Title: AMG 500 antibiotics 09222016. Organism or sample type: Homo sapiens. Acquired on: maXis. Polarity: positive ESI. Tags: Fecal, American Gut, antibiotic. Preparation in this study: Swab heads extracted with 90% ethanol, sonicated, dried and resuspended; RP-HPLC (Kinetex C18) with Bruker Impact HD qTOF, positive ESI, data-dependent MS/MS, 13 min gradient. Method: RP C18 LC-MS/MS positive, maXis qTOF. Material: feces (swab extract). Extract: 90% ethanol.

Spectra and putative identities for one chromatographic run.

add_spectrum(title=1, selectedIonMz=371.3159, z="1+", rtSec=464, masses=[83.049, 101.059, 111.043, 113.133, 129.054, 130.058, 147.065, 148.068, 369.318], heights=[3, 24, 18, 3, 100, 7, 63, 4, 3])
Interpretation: Level 2: Di(2-ethylhexyl) adipate | C22H42O4 | [M+H]+ | CCCCC(CC)COC(=O)CCCCC(=O)OCC(CC)CCCC. Compound class: Lipids and lipid-like molecules > Fatty Acyls.
Annotated peaks: 101.059 = C5H9O2+ | 111.043 = C6H7O2+ | 129.054 = C6H9O3+ | 147.065 = C6H11O4+

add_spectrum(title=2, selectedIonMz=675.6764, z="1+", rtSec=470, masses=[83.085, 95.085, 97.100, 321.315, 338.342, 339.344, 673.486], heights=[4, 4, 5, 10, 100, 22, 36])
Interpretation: Ion formula C44H87N2O2+; adduct and structure open. Class: Fatty Acyls. (p = 0.99).
Annotated peaks: 83.085 = C6H11+ | 97.100 = C7H13+ | 321.315 = C22H41O+ | 338.342 = C22H44NO+

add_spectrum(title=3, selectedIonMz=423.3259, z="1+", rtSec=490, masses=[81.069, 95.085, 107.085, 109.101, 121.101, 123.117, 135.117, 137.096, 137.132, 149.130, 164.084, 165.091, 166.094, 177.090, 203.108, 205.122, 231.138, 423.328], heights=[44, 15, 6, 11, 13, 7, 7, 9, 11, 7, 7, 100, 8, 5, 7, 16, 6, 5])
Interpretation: Ion formula C29H43O2+; adduct and structure open. Class: Prenol lipids. (p = 1.00).
Annotated peaks: 81.069 = C6H9+ | 95.085 = C7H11+ | 107.085 = C8H11+ | 109.101 = C8H13+ | 121.101 = C9H13+ | 123.117 = C9H15+ | 135.117 = C10H15+ | 137.096 = C9H13O+ | 137.132 = C10H17+ | 165.091 = C10H13O2+ | 177.090 = C11H13O2+ | 205.122 = C13H17O2+ | 231.138 = C15H19O2+ | 423.328 = C29H43O2+ precursor
Possible structures (probability): Vatiquinone, CC(C)=CCCC(C)=CCCC(C)=CCCC(C)(O)CCC1=C(C)C(=O)C(C)=C(C)C1=O as [M+H-H2O]+: 0.30 | CC(C)=CCCC(C)=CC=CC(C)=CCCC1(C)CCc2c(C)c(O)c(C)c(C)c2O1 as [M+H]+: 0.10 | none of these: 0.60

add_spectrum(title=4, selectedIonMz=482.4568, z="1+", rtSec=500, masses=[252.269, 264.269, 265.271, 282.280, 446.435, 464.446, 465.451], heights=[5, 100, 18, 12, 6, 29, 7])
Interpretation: Head-group and chain ions give ceramide: Cer 18:1;O2/12:0, C30H59NO3, [M+H]+.
Annotated peaks: 252.269 = C17H34N+ | 264.269 = C18H34N+ | 446.435 = C30H56NO+ (loss of 2 H2O) | 464.446 = C30H58NO2+ (loss of H2O)

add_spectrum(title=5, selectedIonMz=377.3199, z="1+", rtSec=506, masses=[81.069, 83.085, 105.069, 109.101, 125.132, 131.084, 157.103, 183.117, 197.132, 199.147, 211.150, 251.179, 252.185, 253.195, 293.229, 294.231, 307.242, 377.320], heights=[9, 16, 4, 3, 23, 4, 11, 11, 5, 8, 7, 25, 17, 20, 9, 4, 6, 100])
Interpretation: Ion formula C28H41+; adduct and structure open. Class: Steroids and steroid derivatives. (p = 0.94).
Annotated peaks: 81.069 = C6H9+ | 83.085 = C6H11+ | 105.069 = C8H9+ | 109.101 = C8H13+ | 125.132 = C9H17+ | 131.084 = C10H11+ | 197.132 = C15H17+ | 199.147 = C15H19+ | 251.179 = C19H23+ | 253.195 = C19H25+ | 307.242 = C23H31+ (loss of C5H10) | 377.320 = C28H41+ precursor
Possible structures (probability): CC(C)C(C)C=CC(C)C1CCC2C3=CC=C4C=CCCC4(C)C3=CCC21C as [M+H]+: 0.10 | 1alpha-hydroxyvitamin D2, C=C1C(=CC=C2CCCC3(C)C2CCC3C(C)C=CC(C)C(C)C)CC(O)CC1O as [M+H-2H2O]+: 0.03 | none of these: 0.87

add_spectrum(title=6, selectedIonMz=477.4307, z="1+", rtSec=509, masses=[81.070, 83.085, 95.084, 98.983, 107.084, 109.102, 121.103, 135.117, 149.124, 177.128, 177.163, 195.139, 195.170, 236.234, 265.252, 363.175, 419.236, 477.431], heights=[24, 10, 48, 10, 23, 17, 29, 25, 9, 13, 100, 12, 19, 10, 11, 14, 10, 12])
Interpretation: Ion formula C31H57O3+; adduct and structure open. (p = 0.95).
Annotated peaks: 81.070 = C6H9+ | 83.085 = C6H11+ | 95.084 = C7H11+ | 109.102 = C8H13+ | 177.163 = C13H21+ | 265.252 = C18H33O+ | 477.431 = C31H57O3+ precursor

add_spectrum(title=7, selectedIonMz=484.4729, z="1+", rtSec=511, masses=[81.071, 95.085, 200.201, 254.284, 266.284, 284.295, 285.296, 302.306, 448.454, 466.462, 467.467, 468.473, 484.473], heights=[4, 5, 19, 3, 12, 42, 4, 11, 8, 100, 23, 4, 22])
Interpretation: Ion C30H62NO3+, likely [M+H]+ of C30H61NO3; structure open. Class: Sphingolipids. (p = 0.97).
Annotated peaks: 95.085 = C7H11+ | 200.201 = C12H26NO+ | 466.462 = C30H60NO2+ (loss of H2O) | 484.473 = C30H62NO3+ precursor

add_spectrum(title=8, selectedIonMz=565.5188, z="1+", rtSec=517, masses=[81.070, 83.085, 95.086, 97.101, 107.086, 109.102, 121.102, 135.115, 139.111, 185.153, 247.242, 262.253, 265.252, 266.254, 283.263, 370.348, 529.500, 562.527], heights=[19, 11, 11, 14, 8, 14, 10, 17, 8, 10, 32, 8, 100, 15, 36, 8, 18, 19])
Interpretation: Ion formula C36H69O4+; adduct and structure open. Class: Fatty Acyls. (p = 1.00).
Annotated peaks: 81.070 = C6H9+ | 83.085 = C6H11+ | 95.086 = C7H11+ | 97.101 = C7H13+ | 107.086 = C8H11+ | 121.102 = C9H13+ | 139.111 = C9H15O+ | 185.153 = C11H21O2+ | 247.242 = C18H31+ | 265.252 = C18H33O+

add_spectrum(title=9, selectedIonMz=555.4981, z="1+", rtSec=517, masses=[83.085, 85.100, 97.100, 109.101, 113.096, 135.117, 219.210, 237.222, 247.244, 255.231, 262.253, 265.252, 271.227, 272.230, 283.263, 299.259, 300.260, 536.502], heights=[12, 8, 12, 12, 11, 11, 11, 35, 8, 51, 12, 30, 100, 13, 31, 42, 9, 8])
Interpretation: Ion C34H67O5+, likely [M+H]+ of C34H66O5; structure open. (p = 0.96).
Annotated peaks: 83.085 = C6H11+ | 85.100 = C6H13+ | 97.100 = C7H13+ | 109.101 = C8H13+ | 113.096 = C7H13O+ | 135.117 = C10H15+ | 219.210 = C16H27+ | 255.231 = C16H31O2+ | 265.252 = C18H33O+ | 271.227 = C16H31O3+ | 283.263 = C18H35O2+

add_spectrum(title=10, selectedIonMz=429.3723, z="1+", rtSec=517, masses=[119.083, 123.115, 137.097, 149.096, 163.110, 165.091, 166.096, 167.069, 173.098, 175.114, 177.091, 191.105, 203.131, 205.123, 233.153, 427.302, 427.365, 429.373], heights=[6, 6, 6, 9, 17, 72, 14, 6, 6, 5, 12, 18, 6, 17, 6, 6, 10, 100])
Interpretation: Ion formula C29H49O2+; adduct and structure open. Class: Prenol lipids. (p = 0.98).
Annotated peaks: 149.096 = C10H13O+ | 163.110 = C11H15O+ | 165.091 = C10H13O2+ | 177.091 = C11H13O2+ | 191.105 = C12H15O2+ | 205.123 = C13H17O2+ | 233.153 = C15H21O2+ | 429.373 = C29H49O2+ precursor
Possible structures for C29H48O2 [M+H]+ (probability): Cc1c(C)c2c(c(C)c1O)CCC(C)(C=CCC(C)CCCC(C)CCCC(C)C)O2: 0.26 | none of these: 0.74

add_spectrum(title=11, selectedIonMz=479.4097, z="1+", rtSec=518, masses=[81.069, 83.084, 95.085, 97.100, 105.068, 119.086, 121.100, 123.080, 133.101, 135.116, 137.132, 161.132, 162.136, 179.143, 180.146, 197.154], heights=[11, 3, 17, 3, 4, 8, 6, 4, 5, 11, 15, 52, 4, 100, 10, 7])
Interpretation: Ion formula C30H55O4+; adduct and structure open. (p = 0.99).
Annotated peaks: 81.069 = C6H9+ | 95.085 = C7H11+ | 119.086 = C9H11+ | 121.100 = C9H13+ | 133.101 = C10H13+ | 135.116 = C10H15+ | 137.132 = C10H17+ | 161.132 = C12H17+ | 179.143 = C12H19O+

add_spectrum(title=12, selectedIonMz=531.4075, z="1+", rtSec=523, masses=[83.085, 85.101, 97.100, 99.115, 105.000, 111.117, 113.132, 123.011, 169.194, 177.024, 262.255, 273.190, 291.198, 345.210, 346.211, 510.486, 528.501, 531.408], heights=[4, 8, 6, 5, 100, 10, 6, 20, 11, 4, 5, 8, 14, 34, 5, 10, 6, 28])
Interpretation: CCCCCCCCCCCCOC(=O)CCSCCC(=O)OCCCCCCC(O)CCCCC or a close isomer (C30H58O5S, [M+H]+). Class: Carboxylic acids and derivatives. (p = 0.94).
Annotated peaks: 83.085 = C6H11+ | 85.101 = C6H13+ | 97.100 = C7H13+ | 105.000 = C3H5O2S+ | 111.117 = C8H15+ | 113.132 = C8H17+ | 123.011 = C3H7O3S+ | 169.194 = C12H25+ | 291.198 = C15H31O3S+ | 531.408 = C30H59O5S+ precursor
Possible structures for C30H58O5S [M+H]+ (probability): Didodecyl 3,3'-sulphinylbispropionate, CCCCCCCCCCCCOC(=O)CC[S+]([O-])CCC(=O)OCCCCCCCCCCCC: 0.21 | CCCCCCCCCCCCOC(=O)CCSCCC(=O)OCCCCCCC(O)CCCCC: 0.12 | none of these: 0.67

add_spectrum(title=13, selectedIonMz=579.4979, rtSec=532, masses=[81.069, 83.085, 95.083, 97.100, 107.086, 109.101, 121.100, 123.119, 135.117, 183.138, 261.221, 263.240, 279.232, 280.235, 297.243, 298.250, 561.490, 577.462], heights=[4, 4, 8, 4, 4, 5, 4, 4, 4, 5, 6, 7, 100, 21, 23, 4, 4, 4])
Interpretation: No annotation.

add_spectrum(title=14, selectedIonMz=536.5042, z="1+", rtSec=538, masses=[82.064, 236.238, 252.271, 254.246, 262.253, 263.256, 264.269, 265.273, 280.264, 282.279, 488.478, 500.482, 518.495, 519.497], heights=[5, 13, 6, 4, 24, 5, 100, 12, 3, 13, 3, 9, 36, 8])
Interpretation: Lipid: Cer 18:1;O2/16:1 (C34H65NO3, [M+H]+).
Annotated peaks: 82.064 = C5H8N+ | 282.279 = C18H36NO+ | 500.482 = C34H62NO+ (loss of 2 H2O)

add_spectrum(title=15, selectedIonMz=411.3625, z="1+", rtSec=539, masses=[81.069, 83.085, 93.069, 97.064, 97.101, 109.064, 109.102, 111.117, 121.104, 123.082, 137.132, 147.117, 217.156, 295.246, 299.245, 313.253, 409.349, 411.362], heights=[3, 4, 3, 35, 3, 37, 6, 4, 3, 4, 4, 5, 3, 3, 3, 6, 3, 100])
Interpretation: Ion C29H47O+, likely [M+H]+ of C29H46O; structure open. Class: Steroids and steroid derivatives. (p = 0.94).
Annotated peaks: 81.069 = C6H9+ | 83.085 = C6H11+ | 93.069 = C7H9+ | 97.064 = C6H9O+ | 97.101 = C7H13+ | 109.064 = C7H9O+ | 111.117 = C8H15+ | 137.132 = C10H17+ | 147.117 = C11H15+ | 411.362 = C29H47O+ precursor
Possible structures for C29H46O [M+H]+ (probability): Stigmasta-4,22-dien-3-one, CCC(C=CC(C)C1CCC2C3CCC4=CC(=O)CCC4(C)C3CCC12C)C(C)C: 0.21 | C=C(CCC(C)C1CCC2C3CCC4=CC(=O)CCC4(C)C3CCC12C)C(C)CC: 0.03 | none of these: 0.76

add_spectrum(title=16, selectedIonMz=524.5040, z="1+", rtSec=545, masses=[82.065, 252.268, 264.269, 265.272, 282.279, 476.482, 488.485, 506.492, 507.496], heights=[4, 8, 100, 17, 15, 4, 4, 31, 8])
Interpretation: [M+H]+ of Cer 18:1;O2/15:0, C33H65NO3 (rule-based lipid annotation).
Annotated peaks: 82.065 = C5H8N+ | 252.268 = C17H34N+ | 264.269 = C18H34N+ | 282.279 = C18H36NO+ | 476.482 = C32H62NO+ (loss of CH4O2) | 506.492 = C33H64NO2+ (loss of H2O)

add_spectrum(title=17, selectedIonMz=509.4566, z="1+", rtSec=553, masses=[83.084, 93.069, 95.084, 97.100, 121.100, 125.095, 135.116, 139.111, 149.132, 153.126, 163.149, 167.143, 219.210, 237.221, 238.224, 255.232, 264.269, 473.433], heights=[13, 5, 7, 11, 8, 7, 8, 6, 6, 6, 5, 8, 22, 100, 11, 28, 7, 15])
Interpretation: Ion formula C32H61O4+; adduct and structure open. (p = 1.00).
Annotated peaks: 83.084 = C6H11+ | 93.069 = C7H9+ | 95.084 = C7H11+ | 97.100 = C7H13+ | 121.100 = C9H13+ | 135.116 = C10H15+ | 139.111 = C9H15O+ | 149.132 = C11H17+ | 153.126 = C10H17O+ | 167.143 = C11H19O+ | 219.210 = C16H27+ | 237.221 = C16H29O+ | 255.232 = C16H31O2+ | 473.433 = C32H57O2+ (loss of 2 H2O)

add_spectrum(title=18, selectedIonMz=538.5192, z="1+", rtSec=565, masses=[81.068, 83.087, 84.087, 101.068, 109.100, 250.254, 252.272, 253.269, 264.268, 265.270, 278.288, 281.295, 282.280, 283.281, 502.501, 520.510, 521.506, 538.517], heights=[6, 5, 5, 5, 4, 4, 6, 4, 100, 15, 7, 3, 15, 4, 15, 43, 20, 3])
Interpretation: ceramide; Cer 18:1;O2/16:0; C34H67NO3; [M+H]+.
Annotated peaks: 109.100 = C8H13+ | 264.268 = C18H34N+ | 538.517 = C34H68NO3+ precursor

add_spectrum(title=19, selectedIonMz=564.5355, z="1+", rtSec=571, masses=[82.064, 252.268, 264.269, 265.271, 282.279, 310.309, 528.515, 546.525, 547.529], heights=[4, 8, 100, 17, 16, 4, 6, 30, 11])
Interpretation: [M+H]+ of Cer 18:1;O2/18:1, C36H69NO3 (rule-based lipid annotation). Double-bond positions are not determined.
Annotated peaks: 82.064 = C5H8N+ | 252.268 = C17H34N+ | 264.269 = C18H34N+

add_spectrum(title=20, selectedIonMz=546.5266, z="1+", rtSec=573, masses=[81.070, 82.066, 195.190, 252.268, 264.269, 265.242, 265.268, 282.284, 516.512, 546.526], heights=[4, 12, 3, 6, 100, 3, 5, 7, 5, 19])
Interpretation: Ion formula probably C36H68NO2+. This ion alone may not settle the call. (p = 0.79) May be an in-source fragment of 19.
Annotated peaks: 82.066 = C5H8N+ | 252.268 = C17H34N+ | 264.269 = C18H34N+ | 516.512 = C35H66NO+ (loss of CH2O) | 546.526 = C36H68NO2+ precursor

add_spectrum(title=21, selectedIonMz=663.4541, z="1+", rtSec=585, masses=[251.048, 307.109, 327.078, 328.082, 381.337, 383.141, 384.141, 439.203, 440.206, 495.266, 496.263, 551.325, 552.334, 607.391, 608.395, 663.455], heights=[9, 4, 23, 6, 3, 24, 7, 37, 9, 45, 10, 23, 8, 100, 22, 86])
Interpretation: C42H63O4P, seen as [M+H]+. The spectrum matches Tris(2,4-di-tert-butylphenyl)phosphate, CC(C)(C)c1ccc(OP(=O)(Oc2ccc(C(C)(C)C)cc2C(C)(C)C)Oc2ccc(C(C)(C)C)cc2C(C)(C)C)c(C(C)(C)C)c1 (MSI level 2). Belongs to Organic phosphoric acids and derivatives.
Annotated peaks: 327.078 = C18H16O4P+ | 439.203 = C26H32O4P+ | 551.325 = C34H48O4P+ | 607.391 = C38H56O4P+ (loss of C4H8) | 663.455 = C42H64O4P+ precursor
